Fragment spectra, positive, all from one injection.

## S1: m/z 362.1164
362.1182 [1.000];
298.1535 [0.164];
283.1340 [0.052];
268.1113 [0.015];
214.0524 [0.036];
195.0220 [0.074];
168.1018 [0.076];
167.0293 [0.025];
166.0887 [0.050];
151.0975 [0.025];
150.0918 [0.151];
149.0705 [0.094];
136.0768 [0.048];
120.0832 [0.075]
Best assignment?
[M+H]+ of C17H19N3O4S. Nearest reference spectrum Omeprazole sulfone, Cc1c(CS(=O)(=O)c2nc3cc(OC)ccc3[nH]2)ncc(C)c1OC; the fit is partial, so an isomer is as likely. Observed at 0.5 min.
Assigned peaks: 120.0832 C5H14NS+; 136.0768 C8H10NO+; 149.0705 C8H9N2O+; 150.0918 C9H12NO+; 168.1018 C9H14NO2+; 214.0524 C9H12NO3S+; 298.1535 C17H20N3O2+ (loss of O2S); 362.1182 C17H20N3O4S+ precursor

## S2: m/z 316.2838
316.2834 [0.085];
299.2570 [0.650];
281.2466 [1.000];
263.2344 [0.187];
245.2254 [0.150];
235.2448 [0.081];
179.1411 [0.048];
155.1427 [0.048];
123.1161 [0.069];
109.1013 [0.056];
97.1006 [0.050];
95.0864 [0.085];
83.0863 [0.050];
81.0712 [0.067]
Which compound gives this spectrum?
Likely formula C18H34O3 ([M+NH4]+, ion C18H38NO3+). Estimated probability 0.98. Observed at 1.1 min.
Assigned peaks: 83.0863 C6H11+; 95.0864 C7H11+; 97.1006 C7H13+; 109.1013 C8H13+; 123.1161 C9H15+; 155.1427 C10H19O+; 245.2254 C18H29+ (loss of H9NO3); 281.2466 C18H33O2+ (loss of H2O + NH3); 299.2570 C18H35O3+ (loss of NH3); 316.2834 C18H38NO3+ precursor
Structure candidates for C18H34O3 [M+NH4]+, most likely first: 10-Oxooctadecanoic acid, CCCCCCCCC(=O)CCCCCCCCC(=O)O, p=0.19; FA 18:1+1O, CCCCCCCCC1OC1CCCCCCCC(=O)O, p=0.13; 9-Oxooctadecanoic acid, CCCCCCCCCC(=O)CCCCCCCC(=O)O, p=0.10; 8-oxo-octadecanoic acid, CCCCCCCCCCC(=O)CCCCCCC(=O)O, p=0.03; 12-Oxooctadecanoic acid, CCCCCCC(=O)CCCCCCCCCCC(=O)O, p=0.03; something else, p=0.52

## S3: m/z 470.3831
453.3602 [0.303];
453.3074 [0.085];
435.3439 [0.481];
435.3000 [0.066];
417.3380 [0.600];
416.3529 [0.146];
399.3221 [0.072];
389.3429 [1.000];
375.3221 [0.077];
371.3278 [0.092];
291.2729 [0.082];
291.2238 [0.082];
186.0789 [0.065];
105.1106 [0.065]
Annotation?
The ion is C27H52NO5+. Estimated probability 0.94. Observed at 1.2 min.
Assigned peaks: 389.3429 C26H45O2+ (loss of CH7NO3); 416.3529 C27H46NO2+ (loss of 3 H2O); 417.3380 C27H45O3+ (loss of 2 H2O + NH3); 435.3439 C27H47O4+ (loss of H2O + NH3); 453.3602 C27H49O5+ (loss of NH3)

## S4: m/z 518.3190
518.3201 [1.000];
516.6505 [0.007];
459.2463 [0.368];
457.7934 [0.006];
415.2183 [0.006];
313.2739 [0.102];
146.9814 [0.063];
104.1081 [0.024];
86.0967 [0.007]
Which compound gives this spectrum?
The ion is C24H50NNaO7P+. Estimated probability 1.00. Observed at 1.6 min.
Assigned peaks: 104.1081 C5H14NO+; 146.9814 C2H5NaO4P+; 313.2739 C19H37O3+; 459.2463 C21H41NaO7P+ (loss of C3H9N); 518.3201 C24H50NNaO7P+ precursor

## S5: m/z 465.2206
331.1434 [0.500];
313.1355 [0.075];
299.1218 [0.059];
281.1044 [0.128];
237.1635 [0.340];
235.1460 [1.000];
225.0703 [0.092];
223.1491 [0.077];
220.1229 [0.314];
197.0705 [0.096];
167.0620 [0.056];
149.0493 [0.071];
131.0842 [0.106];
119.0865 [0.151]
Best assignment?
Unassigned. Observed at 2.0 min.

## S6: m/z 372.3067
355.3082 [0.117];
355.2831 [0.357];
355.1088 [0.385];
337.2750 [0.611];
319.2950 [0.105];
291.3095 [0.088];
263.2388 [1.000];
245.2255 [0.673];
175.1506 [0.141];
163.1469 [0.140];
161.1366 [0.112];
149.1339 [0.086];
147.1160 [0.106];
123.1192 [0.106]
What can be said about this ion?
The ion is C19H43NNaO4+. This ion alone may not settle the call. Estimated probability 0.98. Observed at 2.4 min.
Assigned peaks: 147.1160 C11H15+; 263.2388 C18H31O+; 355.2831 C19H40NaO4+ (loss of NH3)

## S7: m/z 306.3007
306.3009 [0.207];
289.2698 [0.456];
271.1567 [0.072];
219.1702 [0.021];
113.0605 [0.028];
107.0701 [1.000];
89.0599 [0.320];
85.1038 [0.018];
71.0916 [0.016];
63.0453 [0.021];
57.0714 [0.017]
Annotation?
Likely formula C17H36O3 ([M+NH4]+, ion C17H40NO3+). Likely class: Organooxygen compounds. Estimated probability 0.95. Observed at 2.4 min.
Assigned peaks: 107.0701 C4H11O3+; 306.3009 C17H40NO3+ precursor
Structure candidates for C17H36O3 [M+NH4]+, most likely first: 2-(2-tridecoxyethoxy)ethanol, CCCCCCCCCCCCCOCCOCCO, p=0.44; 2-[2-(11-methyldodecoxy)ethoxy]ethanol, CC(C)CCCCCCCCCCOCCOCCO, p=0.03; something else, p=0.53

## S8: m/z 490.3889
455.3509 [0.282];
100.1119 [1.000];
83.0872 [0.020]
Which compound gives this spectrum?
The ion is C30H52NO4+. Estimated probability 0.92. Observed at 4.2 min.
Assigned peaks: 100.1119 C6H14N+; 455.3509 C30H47O3+ (loss of H2O + NH3)
Structure candidates for C30H48O4 [M+NH4]+, most likely first: Echinocystic acid, CC1(C)CCC2(C(=O)O)C(O)CC3(C)C(=CCC4C5(C)CCC(O)C(C)(C)C5CCC43C)C2C1, p=0.11; something else, p=0.89

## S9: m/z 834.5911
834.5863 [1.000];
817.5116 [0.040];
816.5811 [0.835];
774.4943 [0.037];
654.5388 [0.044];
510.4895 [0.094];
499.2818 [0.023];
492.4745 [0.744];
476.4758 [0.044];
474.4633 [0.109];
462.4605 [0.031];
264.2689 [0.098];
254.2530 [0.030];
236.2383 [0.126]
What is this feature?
[M+H]+ of C44H83NO13. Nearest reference: Hex2Cer 32:1;O2; the fit is partial. Observed at 5.3 min.
Assigned peaks: 236.2383 C16H30N+; 264.2689 C18H34N+; 816.5811 C44H82NO12+ (loss of H2O); 834.5863 C44H84NO13+ precursor

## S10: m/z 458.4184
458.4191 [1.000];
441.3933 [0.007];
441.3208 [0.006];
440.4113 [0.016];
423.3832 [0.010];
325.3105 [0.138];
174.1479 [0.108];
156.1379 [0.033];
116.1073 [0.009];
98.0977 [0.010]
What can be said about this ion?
Likely formula C27H55NO4 ([M+H]+, ion C27H56NO4+). Likely class: Fatty Acyls. Estimated probability 0.94. Observed at 5.3 min.
Assigned peaks: 116.1073 C6H14NO+; 156.1379 C9H18NO+; 174.1479 C9H20NO2+; 325.3105 C21H41O2+; 423.3832 C27H51O3+ (loss of H2O + NH3); 440.4113 C27H54NO3+ (loss of H2O); 441.3933 C27H53O4+ (loss of NH3); 458.4191 C27H56NO4+ precursor
Structure candidates for C27H55NO4 [M+H]+, most likely first: CCCCCCCCCCCCCCCCCC(=O)OC(C)CN(CC(C)O)CC(C)O (in silico), p=0.10; something else, p=0.90

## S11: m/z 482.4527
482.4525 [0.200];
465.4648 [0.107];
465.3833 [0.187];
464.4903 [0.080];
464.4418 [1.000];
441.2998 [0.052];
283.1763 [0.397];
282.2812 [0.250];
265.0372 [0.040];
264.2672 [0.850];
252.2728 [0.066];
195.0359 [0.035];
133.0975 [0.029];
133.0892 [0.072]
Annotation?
Level 3: Cer 18:1;O2/12:0 | C30H59NO3 | [M+H]+. Observed at 5.6 min.
Assigned peaks: 264.2672 C18H34N+; 282.2812 C18H36NO+; 482.4525 C30H60NO3+ precursor

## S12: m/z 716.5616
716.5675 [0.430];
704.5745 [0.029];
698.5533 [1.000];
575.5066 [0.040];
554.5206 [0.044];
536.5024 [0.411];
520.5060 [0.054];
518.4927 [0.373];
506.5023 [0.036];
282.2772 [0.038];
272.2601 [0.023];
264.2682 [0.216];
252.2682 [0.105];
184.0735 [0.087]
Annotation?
Likely formula C40H77NO9 ([M+H]+, ion C40H78NO9+). Estimated probability 0.98. Observed at 6.0 min.
Assigned peaks: 252.2682 C17H34N+; 264.2682 C18H34N+; 518.4927 C34H64NO2+; 520.5060 C34H66NO2+; 536.5024 C34H66NO3+; 575.5066 C37H67O4+; 698.5533 C40H76NO8+ (loss of H2O); 716.5675 C40H78NO9+ precursor

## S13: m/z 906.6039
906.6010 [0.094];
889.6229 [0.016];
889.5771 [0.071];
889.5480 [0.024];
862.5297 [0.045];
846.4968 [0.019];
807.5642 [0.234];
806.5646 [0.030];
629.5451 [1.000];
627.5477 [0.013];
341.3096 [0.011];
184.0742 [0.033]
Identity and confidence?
[M+NH4]+ of PI 38:3, C47H85O13P (rule-based lipid annotation). Observed at 6.2 min.
Assigned peaks: 889.5771 C47H86O13P+ (loss of NH3); 906.6010 C47H89NO13P+ precursor

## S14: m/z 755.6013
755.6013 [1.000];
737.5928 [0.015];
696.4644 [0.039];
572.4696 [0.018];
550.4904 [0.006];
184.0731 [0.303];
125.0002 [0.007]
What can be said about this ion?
Fragments are those of a sphingomyelin. Mass fits SM 38:3;O2, C43H83N2O6P, as [M+H]+. Observed at 6.2 min.
Assigned peaks: 184.0731 C5H15NO4P+; 737.5928 C43H82N2O5P+ (loss of H2O); 755.6013 C43H84N2O6P+ precursor

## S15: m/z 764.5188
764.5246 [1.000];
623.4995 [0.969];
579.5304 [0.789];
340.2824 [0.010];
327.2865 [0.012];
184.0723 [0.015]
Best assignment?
Level 3: PE 38:6 | C43H74NO8P | [M+H]+. Observed at 6.4 min.

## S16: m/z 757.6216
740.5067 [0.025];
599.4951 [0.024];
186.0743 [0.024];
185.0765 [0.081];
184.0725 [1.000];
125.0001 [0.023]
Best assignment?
sphingomyelin; SM 38:2;O2; C43H85N2O6P; [M+H]+. Observed at 6.4 min.
Assigned peaks: 184.0725 C5H15NO4P+

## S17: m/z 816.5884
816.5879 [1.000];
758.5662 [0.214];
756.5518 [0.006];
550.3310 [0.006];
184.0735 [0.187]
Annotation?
Likely formula C48H82NO7P ([M+H]+, ion C48H83NO7P+). Likely class: Glycerophospholipids. Estimated probability 0.95. Observed at 6.7 min.
Assigned peaks: 184.0735 C5H15NO4P+; 758.5662 C46H79O6P+•; 816.5879 C48H83NO7P+ precursor

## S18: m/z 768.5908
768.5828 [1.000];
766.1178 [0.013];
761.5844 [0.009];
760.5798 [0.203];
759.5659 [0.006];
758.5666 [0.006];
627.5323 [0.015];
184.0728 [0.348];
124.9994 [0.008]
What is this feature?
ether phosphatidylcholine; PC O-36:4; C44H82NO7P; [M+H]+. Observed at 6.8 min.
Assigned peaks: 184.0728 C5H15NO4P+; 627.5323 C41H71O4+; 768.5828 C44H83NO7P+ precursor

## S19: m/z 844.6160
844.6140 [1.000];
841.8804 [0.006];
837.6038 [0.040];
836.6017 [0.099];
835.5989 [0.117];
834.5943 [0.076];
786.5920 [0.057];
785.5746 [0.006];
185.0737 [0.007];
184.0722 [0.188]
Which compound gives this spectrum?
[M+H]+ of PC O-42:8, C50H86NO7P (rule-based lipid annotation). Observed at 6.8 min.
Assigned peaks: 184.0722 C5H15NO4P+; 786.5920 C48H83O6P+•; 844.6140 C50H87NO7P+ precursor

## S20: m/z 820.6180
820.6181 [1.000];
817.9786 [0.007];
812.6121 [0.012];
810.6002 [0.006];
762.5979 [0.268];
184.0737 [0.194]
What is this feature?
[M+H]+ of PC O-40:6, C48H86NO7P (rule-based lipid annotation). Observed at 7.3 min.
Assigned peaks: 184.0737 C5H15NO4P+; 762.5979 C46H83O6P+•; 820.6181 C48H87NO7P+ precursor

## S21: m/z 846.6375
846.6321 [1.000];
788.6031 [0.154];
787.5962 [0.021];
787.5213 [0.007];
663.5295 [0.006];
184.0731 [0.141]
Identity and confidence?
[M+H]+ of PC O-42:7, C50H88NO7P (rule-based lipid annotation). Observed at 7.3 min.
Assigned peaks: 184.0731 C5H15NO4P+; 663.5295 C37H76O7P+; 787.5962 C48H84O6P+ (loss of C2H5NO); 788.6031 C48H85O6P+•; 846.6321 C50H89NO7P+ precursor

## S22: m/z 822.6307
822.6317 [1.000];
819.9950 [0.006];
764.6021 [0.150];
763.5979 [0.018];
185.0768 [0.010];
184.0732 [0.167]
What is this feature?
ether phosphatidylcholine; PC O-40:5; C48H88NO7P; [M+H]+. Observed at 7.3 min.
Assigned peaks: 184.0732 C5H15NO4P+; 763.5979 C46H84O6P+ (loss of C2H5NO); 822.6317 C48H89NO7P+ precursor

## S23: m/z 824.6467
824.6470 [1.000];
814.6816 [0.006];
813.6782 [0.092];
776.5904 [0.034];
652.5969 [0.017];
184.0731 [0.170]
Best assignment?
Lipid: PC O-40:4 (C48H90NO7P, [M+H]+). Observed at 7.8 min.
Assigned peaks: 184.0731 C5H15NO4P+; 776.5904 C46H83NO6P+ (loss of C2H8O); 824.6470 C48H91NO7P+ precursor

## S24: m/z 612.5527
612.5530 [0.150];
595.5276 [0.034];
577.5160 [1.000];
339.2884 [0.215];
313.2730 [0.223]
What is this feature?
Likely formula C37H70O5 ([M+NH4]+, ion C37H74NO5+). Estimated probability 0.98. Observed at 8.1 min.
Assigned peaks: 313.2730 C19H37O3+; 339.2884 C21H39O3+; 577.5160 C37H69O4+ (loss of H2O + NH3); 612.5530 C37H74NO5+ precursor

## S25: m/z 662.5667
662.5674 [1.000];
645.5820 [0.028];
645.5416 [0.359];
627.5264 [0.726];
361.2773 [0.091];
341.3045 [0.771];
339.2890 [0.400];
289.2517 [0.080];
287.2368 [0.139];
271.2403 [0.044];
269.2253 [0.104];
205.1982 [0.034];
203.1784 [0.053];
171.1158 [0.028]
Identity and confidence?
The ion is C41H76NO5+. Estimated probability 1.00. Observed at 8.1 min.
Assigned peaks: 203.1784 C15H23+; 269.2253 C20H29+; 271.2403 C20H31+; 287.2368 C20H31O+; 289.2517 C20H33O+; 339.2890 C21H39O3+; 341.3045 C21H41O3+; 361.2773 C26H35N+•; 645.5416 C41H73O5+ (loss of NH3); 662.5674 C41H76NO5+ precursor

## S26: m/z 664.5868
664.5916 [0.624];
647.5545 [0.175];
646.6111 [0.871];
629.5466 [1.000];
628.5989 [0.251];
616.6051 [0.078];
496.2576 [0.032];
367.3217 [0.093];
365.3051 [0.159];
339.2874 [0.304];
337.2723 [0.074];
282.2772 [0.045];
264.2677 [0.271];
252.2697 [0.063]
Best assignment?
The ion is C41H78NO5+. Estimated probability 1.00. Observed at 8.3 min.
Assigned peaks: 252.2697 C17H34N+; 264.2677 C18H34N+; 282.2772 C18H36NO+; 337.2723 C21H37O3+; 339.2874 C21H39O3+; 365.3051 C23H41O3+; 367.3217 C23H43O3+; 629.5466 C41H73O4+ (loss of H2O + NH3); 664.5916 C41H78NO5+ precursor

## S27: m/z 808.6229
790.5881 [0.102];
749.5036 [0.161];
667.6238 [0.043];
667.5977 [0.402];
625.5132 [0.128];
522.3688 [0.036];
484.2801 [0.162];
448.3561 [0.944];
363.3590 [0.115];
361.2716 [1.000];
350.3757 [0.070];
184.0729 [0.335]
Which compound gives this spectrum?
The ion is C47H87NO7P+. Likely class: Glycerophospholipids. Estimated probability 0.97. Observed at 8.4 min.
Assigned peaks: 184.0729 C5H15NO4P+; 350.3757 C24H48N+; 361.2716 C23H37O3+; 448.3561 C24H51NO4P+; 484.2801 C25H43NO6P+; 625.5132 C34H74O7P+; 790.5881 C47H83O7P+•

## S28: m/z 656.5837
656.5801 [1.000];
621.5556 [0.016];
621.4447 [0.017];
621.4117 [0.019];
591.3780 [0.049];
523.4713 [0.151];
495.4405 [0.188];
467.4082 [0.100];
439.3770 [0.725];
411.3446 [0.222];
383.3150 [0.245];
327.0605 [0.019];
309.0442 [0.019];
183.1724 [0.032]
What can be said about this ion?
Tentative: TG 36:0 (C39H74O6, [M+NH4]+). Observed at 8.8 min.
Assigned peaks: 383.3150 C23H43O4+; 411.3446 C25H47O4+; 439.3770 C27H51O4+; 467.4082 C29H55O4+; 495.4405 C31H59O4+; 656.5801 C39H78NO6+ precursor

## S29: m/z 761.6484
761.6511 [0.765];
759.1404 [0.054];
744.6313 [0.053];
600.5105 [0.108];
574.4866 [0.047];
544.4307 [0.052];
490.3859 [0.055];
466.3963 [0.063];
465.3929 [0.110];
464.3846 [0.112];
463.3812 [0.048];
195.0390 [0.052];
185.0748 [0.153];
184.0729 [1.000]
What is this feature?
sphingomyelin; SM 38:0;O2; C43H89N2O6P; [M+H]+. Observed at 9.1 min.
Assigned peaks: 184.0729 C5H15NO4P+; 464.3846 C25H55NO4P+; 600.5105 C35H71NO4P+; 744.6313 C43H87NO6P+ (loss of NH3); 761.6511 C43H90N2O6P+ precursor

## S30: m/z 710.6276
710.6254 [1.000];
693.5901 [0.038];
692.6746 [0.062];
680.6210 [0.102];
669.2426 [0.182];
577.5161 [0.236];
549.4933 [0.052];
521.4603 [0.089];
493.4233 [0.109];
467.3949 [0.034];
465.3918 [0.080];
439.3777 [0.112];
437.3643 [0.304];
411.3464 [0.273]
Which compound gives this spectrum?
The ion is C43H84NO6+. Estimated probability 0.99. Observed at 9.3 min.
Assigned peaks: 411.3464 C25H47O4+; 437.3643 C27H49O4+; 439.3777 C27H51O4+; 465.3918 C29H53O4+; 493.4233 C31H57O4+; 521.4603 C33H61O4+; 577.5161 C37H69O4+; 680.6210 C42H82NO5+ (loss of CH2O); 710.6254 C43H84NO6+ precursor

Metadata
Source: Homo sapiens
Treatment: before aromatase inhibitor therapy
Clinical group: stopped therapy within 6 months due to arthralgia
Time: baseline
Material: serum
Method: positive mode
Dataset: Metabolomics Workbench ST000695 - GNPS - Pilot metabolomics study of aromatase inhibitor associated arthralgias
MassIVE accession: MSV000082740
